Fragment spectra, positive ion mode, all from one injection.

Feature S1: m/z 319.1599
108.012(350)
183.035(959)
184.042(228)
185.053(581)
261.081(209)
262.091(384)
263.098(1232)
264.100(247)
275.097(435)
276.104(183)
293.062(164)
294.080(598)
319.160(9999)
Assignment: Likely formula C22H24P ([M]+, ion C22H24P+). Class: Benzene and substituted derivatives. RT 5.8 min.
Peaks:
- m/z 183.035 C12H8P+
- m/z 185.053 C12H10P+
- m/z 261.081 C18H14P+ loss of C4H10
- m/z 263.098 C18H16P+ loss of C4H8
- m/z 275.097 C19H16P+ loss of C3H8
- m/z 319.160 C22H24P+ precursor
Possible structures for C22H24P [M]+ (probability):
- 2-methylpropyl(triphenyl)phosphanium, CC(C)C[P+](c1ccccc1)(c1ccccc1)c1ccccc1, p=0.19
- Butyl-triphenylphosphonium, CCCC[P+](c1ccccc1)(c1ccccc1)c1ccccc1, p=0.19
- something else, p=0.62

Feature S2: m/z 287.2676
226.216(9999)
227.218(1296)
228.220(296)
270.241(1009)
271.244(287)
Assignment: Likely formula C16H34N2O2 ([M+H]+, ion C16H35N2O2+). RT 6.1 min.
Peaks:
- m/z 226.216 C14H28NO+ loss of C2H7NO
- m/z 270.241 C16H32NO2+ loss of NH3
Possible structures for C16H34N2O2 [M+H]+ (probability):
- N-[2-(2-hydroxyethylamino)ethyl]dodecanamide, CCCCCCCCCCCC(=O)NCCNCCO, p=0.47
- N-(2-aminoethyl)-N-(2-hydroxyethyl)dodecanamide, CCCCCCCCCCCC(=O)N(CCN)CCO, p=0.05
- something else, p=0.48

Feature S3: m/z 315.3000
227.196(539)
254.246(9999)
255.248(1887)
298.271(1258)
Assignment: Likely formula C18H38N2O2 ([M+H]+, ion C18H39N2O2+). RT 6.8 min.
Peaks:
- m/z 254.246 C16H32NO+ loss of C2H7NO
- m/z 298.271 C18H36NO2+ loss of NH3
Possible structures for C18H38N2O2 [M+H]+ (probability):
- N-[2-(2-hydroxyethylamino)ethyl]tetradecanamide, CCCCCCCCCCCCCC(=O)NCCNCCO, p=0.30
- N-(2-aminoethyl)-N-(2-hydroxyethyl)tetradecanamide, CCCCCCCCCCCCCC(=O)N(CCN)CCO, p=0.07
- something else, p=0.63

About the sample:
Organism listed for the study: Homo sapiens
Acquired on: maXis
This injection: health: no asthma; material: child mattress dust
Study: Mattress Dust
